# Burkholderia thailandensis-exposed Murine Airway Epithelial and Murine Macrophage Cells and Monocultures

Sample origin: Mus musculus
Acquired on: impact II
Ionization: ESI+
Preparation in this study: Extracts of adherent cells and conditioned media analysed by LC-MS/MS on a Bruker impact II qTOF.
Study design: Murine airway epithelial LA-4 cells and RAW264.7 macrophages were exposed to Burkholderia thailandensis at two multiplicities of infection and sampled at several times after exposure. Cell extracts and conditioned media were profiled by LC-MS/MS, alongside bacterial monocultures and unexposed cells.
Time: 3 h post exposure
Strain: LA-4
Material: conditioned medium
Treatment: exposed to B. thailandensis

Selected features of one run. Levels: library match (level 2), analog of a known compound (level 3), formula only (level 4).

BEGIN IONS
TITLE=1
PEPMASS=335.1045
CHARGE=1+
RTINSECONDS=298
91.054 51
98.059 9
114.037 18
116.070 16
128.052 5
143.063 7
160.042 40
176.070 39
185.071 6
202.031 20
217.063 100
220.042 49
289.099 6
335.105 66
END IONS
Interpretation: Tentative: Penicillin G (C16H18N2O4S, [M+H]+), CC1(C)SC2C(NC(=O)Cc3ccccc3)C(=O)N2C1C(=O)O, or a close isomer. Belongs to Organic acids and derivatives > Carboxylic acids and derivatives.
Annotated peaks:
m/z 91.054 C7H7+
m/z 98.059 C5H8NO+
m/z 114.037 C5H8NS+
m/z 116.070 C5H10NO2+
m/z 128.052 C6H10NS+
m/z 143.063 C6H11N2S+ loss of C10H8O4
m/z 160.042 C6H10NO2S+ loss of C10H9NO2
m/z 176.070 C10H10NO2+ loss of C6H9NO2S
m/z 217.063 C8H13N2O3S+ loss of C8H6O
m/z 220.042 C11H10NO2S+ loss of C5H9NO2
m/z 289.099 C15H17N2O2S+ loss of CH2O2
m/z 335.105 precursor

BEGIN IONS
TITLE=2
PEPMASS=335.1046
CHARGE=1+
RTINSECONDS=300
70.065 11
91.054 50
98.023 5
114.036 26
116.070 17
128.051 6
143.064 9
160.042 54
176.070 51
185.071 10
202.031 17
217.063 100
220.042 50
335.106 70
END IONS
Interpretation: Formula C16H18N2O4S, ion [M+H]+. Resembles Penicillin G (CC1(C)SC2C(NC(=O)Cc3ccccc3)C(=O)N2C1C(=O)O) but not peak for peak; possibly an isomer.
Annotated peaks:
m/z 70.065 C4H8N+
m/z 91.054 C7H7+
m/z 114.036 C5H8NS+
m/z 116.070 C5H10NO2+
m/z 128.051 C6H10NS+
m/z 160.042 C6H10NO2S+ loss of C10H9NO2
m/z 176.070 C10H10NO2+ loss of C6H9NO2S
m/z 217.063 C8H13N2O3S+ loss of C8H6O
m/z 335.106 precursor

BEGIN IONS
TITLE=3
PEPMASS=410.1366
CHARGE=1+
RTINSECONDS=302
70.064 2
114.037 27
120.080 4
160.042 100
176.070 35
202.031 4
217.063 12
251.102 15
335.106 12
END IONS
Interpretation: Likely formula C18H23N3O6S ([M+H]+, ion C18H24N3O6S+). Likely class: Carboxylic acids and derivatives.
Possible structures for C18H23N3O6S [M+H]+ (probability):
CC1(C)SC(C(NC(=O)Cc2ccccc2)C(=O)NCC(=O)O)NC1C(=O)O (in silico) 22%
not listed 78%
Annotated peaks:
m/z 114.037 C5H8NS+
m/z 120.080 C8H10N+
m/z 160.042 C6H10NO2S+
m/z 176.070 C10H10NO2+
m/z 202.031 C11H8NOS+
m/z 251.102 C12H15N2O4+ loss of C6H9NO2S

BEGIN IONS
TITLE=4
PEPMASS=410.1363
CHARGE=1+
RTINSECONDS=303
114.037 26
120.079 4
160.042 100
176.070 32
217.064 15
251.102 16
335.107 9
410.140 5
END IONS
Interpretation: Likely formula C18H23N3O6S ([M+H]+, ion C18H24N3O6S+). Likely class: Carboxylic acids and derivatives.
Possible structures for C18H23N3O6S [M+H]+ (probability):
CC1(C)SC(C(NC(=O)Cc2ccccc2)C(=O)NCC(=O)O)NC1C(=O)O (in silico) 22%
not listed 78%
Annotated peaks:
m/z 114.037 C5H8NS+
m/z 160.042 C6H10NO2S+
m/z 176.070 C10H10NO2+
m/z 410.140 precursor

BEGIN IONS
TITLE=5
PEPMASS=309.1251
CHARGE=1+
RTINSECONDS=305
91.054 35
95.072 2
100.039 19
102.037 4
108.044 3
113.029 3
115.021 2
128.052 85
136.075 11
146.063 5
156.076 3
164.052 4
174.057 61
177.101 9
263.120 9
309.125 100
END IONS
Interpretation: Ion formula C15H21N2O3S+; adduct and structure open. Likely class: Carboxylic acids and derivatives.
Annotated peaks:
m/z 91.054 C7H7+
m/z 100.039 C4H6NO2+
m/z 102.037 C4H8NS+
m/z 128.052 C6H10NS+ loss of C9H11NO3
m/z 136.075 C8H10NO+ loss of C7H11NO2S
m/z 146.063 C6H12NOS+ loss of C9H9NO2
m/z 164.052 C9H10NS+ loss of C6H11NO3
m/z 174.057 C7H12NO2S+ loss of C8H9NO
m/z 177.101 C10H13N2O+ loss of C5H8O2S
m/z 263.120 C14H19N2OS+ loss of CH2O2
m/z 309.125 precursor

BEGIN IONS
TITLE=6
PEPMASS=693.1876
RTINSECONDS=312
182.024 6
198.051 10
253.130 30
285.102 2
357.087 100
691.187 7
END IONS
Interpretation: No annotation.

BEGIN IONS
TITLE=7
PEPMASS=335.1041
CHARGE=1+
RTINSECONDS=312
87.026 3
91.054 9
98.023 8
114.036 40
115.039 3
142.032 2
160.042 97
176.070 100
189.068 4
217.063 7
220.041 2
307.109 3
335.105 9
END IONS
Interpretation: [M+H]+ of Penicillin G (C16H18N2O4S); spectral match. CC1(C)SC2C(NC(=O)Cc3ccccc3)C(=O)N2C1C(=O)O. Compound class: Organic acids and derivatives > Carboxylic acids and derivatives.
Annotated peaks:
m/z 87.026 C4H7S+
m/z 91.054 C7H7+ benzyl/tropylium
m/z 98.023 C4H4NO2+
m/z 114.036 C5H8NS+
m/z 142.032 C6H8NOS+ loss of C10H11NO3
m/z 160.042 C6H10NO2S+ loss of C10H9NO2
m/z 176.070 C10H10NO2+ loss of C6H9NO2S
m/z 307.109 C15H19N2O3S+ loss of CO
m/z 335.105 precursor

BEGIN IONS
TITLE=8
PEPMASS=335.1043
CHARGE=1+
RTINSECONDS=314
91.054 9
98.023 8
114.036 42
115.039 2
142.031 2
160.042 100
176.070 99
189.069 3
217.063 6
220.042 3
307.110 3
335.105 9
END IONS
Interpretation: [M+H]+, C16H18N2O4S, CC1(C)SC2C(NC(=O)Cc3ccccc3)C(=O)N2C1C(=O)O, Penicillin G [level 2].
Annotated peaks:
m/z 91.054 C7H7+ benzyl/tropylium
m/z 98.023 C4H4NO2+
m/z 114.036 C5H8NS+
m/z 142.031 C6H8NOS+ loss of C10H11NO3
m/z 160.042 C6H10NO2S+ loss of C10H9NO2
m/z 176.070 C10H10NO2+ loss of C6H9NO2S
m/z 307.110 C15H19N2O3S+ loss of CO
m/z 335.105 precursor

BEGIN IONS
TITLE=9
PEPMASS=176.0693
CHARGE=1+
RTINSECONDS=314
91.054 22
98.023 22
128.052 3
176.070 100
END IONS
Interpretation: Ion formula C10H10NO2+; adduct and structure open. May be an in-source fragment.
Annotated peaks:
m/z 91.054 C7H7+ loss of C3H3NO2
m/z 98.023 C4H4NO2+ loss of C6H6
m/z 176.070 precursor

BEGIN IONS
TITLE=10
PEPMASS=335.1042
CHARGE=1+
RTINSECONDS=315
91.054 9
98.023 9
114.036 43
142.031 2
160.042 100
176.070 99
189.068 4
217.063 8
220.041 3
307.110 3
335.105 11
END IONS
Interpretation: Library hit: Penicillin G; C16H18N2O4S; [M+H]+; CC1(C)SC2C(NC(=O)Cc3ccccc3)C(=O)N2C1C(=O)O. (Organic acids and derivatives > Carboxylic acids and derivatives).
Annotated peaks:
m/z 91.054 C7H7+ benzyl/tropylium
m/z 98.023 C4H4NO2+
m/z 114.036 C5H8NS+
m/z 142.031 C6H8NOS+ loss of C10H11NO3
m/z 160.042 C6H10NO2S+ loss of C10H9NO2
m/z 176.070 C10H10NO2+ loss of C6H9NO2S
m/z 307.110 C15H19N2O3S+ loss of CO
m/z 335.105 precursor

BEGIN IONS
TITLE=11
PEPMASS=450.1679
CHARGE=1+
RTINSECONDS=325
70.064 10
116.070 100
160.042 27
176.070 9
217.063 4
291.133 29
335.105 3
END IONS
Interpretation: Likely formula C21H27N3O6S ([M+H]+, ion C21H28N3O6S+). Likely class: Carboxylic acids and derivatives.
Possible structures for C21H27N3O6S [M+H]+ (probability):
CC1(C)SC(C(NC(=O)Cc2ccccc2)C(=O)N2CCCC2C(=O)O)NC1C(=O)O (in silico) 23%
not listed 77%
Annotated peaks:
m/z 70.064 C4H8N+
m/z 116.070 C5H10NO2+
m/z 160.042 C6H10NO2S+
m/z 176.070 C10H10NO2+
m/z 291.133 C18H17N3O+•

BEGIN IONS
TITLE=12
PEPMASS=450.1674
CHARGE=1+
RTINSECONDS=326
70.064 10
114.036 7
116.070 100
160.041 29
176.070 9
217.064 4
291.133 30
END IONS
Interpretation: Likely formula C21H27N3O6S ([M+H]+, ion C21H28N3O6S+). Likely class: Carboxylic acids and derivatives.
Possible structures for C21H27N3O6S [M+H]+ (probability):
CC1(C)SC(C(NC(=O)Cc2ccccc2)C(=O)N2CCCC2C(=O)O)NC1C(=O)O (in silico) 23%
not listed 77%
Annotated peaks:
m/z 70.064 C4H8N+
m/z 114.036 C5H8NS+
m/z 116.070 C5H10NO2+
m/z 160.041 C6H10NO2S+
m/z 176.070 C10H10NO2+
m/z 217.064 C16H9O+
m/z 291.133 C15H19N2O4+ loss of C6H9NO2S

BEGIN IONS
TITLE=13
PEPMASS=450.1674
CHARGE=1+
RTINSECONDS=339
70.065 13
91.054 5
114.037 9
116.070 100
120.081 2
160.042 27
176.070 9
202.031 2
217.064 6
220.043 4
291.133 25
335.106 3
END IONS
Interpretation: Likely formula C21H27N3O6S ([M+H]+, ion C21H28N3O6S+). Likely class: Carboxylic acids and derivatives.
Possible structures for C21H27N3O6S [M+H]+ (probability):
CC1(C)SC(C(NC(=O)Cc2ccccc2)C(=O)N2CCCC2C(=O)O)NC1C(=O)O (in silico) 23%
not listed 77%
Annotated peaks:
m/z 70.065 C4H8N+
m/z 91.054 C7H7+
m/z 114.037 C5H8NS+
m/z 116.070 C5H10NO2+
m/z 160.042 C6H10NO2S+
m/z 176.070 C10H10NO2+
m/z 217.064 C16H9O+
m/z 291.133 C15H19N2O4+ loss of C6H9NO2S

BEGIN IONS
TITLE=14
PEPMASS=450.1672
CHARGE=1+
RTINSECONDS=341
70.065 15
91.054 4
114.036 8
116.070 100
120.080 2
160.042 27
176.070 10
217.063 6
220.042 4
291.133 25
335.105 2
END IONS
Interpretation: Likely formula C21H27N3O6S ([M+H]+, ion C21H28N3O6S+).
Possible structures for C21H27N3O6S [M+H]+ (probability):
CC1(C)SC(C(NC(=O)Cc2ccccc2)C(=O)N2CCCC2C(=O)O)NC1C(=O)O (in silico) 23%
not listed 77%
Annotated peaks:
m/z 70.065 C4H8N+
m/z 91.054 C7H7+
m/z 114.036 C5H8NS+
m/z 116.070 C5H10NO2+
m/z 160.042 C6H10NO2S+
m/z 176.070 C10H10NO2+
m/z 220.042 C11H10NO2S+
m/z 291.133 C15H19N2O4+ loss of C6H9NO2S

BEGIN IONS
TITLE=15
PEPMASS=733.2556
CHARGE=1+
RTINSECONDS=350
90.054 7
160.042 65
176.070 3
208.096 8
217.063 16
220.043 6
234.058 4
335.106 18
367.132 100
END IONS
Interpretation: Ion formula C34H45N4O10S2+; adduct and structure open. Likely class: Carboxylic acids and derivatives.
Annotated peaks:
m/z 90.054 C3H8NO2+
m/z 160.042 C6H10NO2S+
m/z 208.096 C11H14NO3+
m/z 234.058 C12H12NO2S+

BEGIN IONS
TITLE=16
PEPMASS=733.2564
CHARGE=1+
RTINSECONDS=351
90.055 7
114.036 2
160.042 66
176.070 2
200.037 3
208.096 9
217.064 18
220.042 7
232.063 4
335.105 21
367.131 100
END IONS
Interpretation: Ion formula C34H45N4O10S2+; adduct and structure open. Likely class: Carboxylic acids and derivatives.
Annotated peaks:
m/z 90.055 C3H8NO2+
m/z 160.042 C6H10NO2S+
m/z 208.096 C11H14NO3+
m/z 220.042 C11H10NO2S+
m/z 232.063 C9H14NO4S+

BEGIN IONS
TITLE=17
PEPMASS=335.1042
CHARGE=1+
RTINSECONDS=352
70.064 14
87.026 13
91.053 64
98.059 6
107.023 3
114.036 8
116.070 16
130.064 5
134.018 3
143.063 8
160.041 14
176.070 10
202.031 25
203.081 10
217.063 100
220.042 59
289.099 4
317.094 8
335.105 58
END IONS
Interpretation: Neutral formula C16H18N2O4S ([M+H]+); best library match Penicillin G, SMILES c1ccccc1CC(=O)NC1C(=O)N2C1SC(C)(C)C2C(=O)O. (Carboxylic acids and derivatives) May be an in-source fragment of 15.
Annotated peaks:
m/z 70.064 C4H8N+
m/z 87.026 C4H7S+
m/z 91.053 C7H7+ benzyl/tropylium
m/z 98.059 C5H8NO+
m/z 114.036 C5H8NS+
m/z 116.070 C5H10NO2+
m/z 130.064 C9H8N+
m/z 143.063 C6H11N2S+ loss of C10H8O4
m/z 160.041 C6H10NO2S+ loss of C10H9NO2
m/z 176.070 C10H10NO2+ loss of C6H9NO2S
m/z 203.081 C11H11N2O2+ loss of C5H8O2S
m/z 217.063 C8H13N2O3S+ loss of C8H6O
m/z 220.042 C11H10NO2S+ loss of C5H9NO2
m/z 289.099 C15H17N2O2S+ loss of CH2O2
m/z 317.094 C16H17N2O3S+ loss of H2O
m/z 335.105 precursor

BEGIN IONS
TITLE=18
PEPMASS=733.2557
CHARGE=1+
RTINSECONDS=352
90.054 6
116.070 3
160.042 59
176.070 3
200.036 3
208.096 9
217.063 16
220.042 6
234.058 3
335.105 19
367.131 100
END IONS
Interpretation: Ion formula C34H45N4O10S2+; adduct and structure open. Likely class: Carboxylic acids and derivatives.
Annotated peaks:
m/z 90.054 C3H8NO2+
m/z 160.042 C6H10NO2S+
m/z 208.096 C11H14NO3+
m/z 220.042 C11H10NO2S+
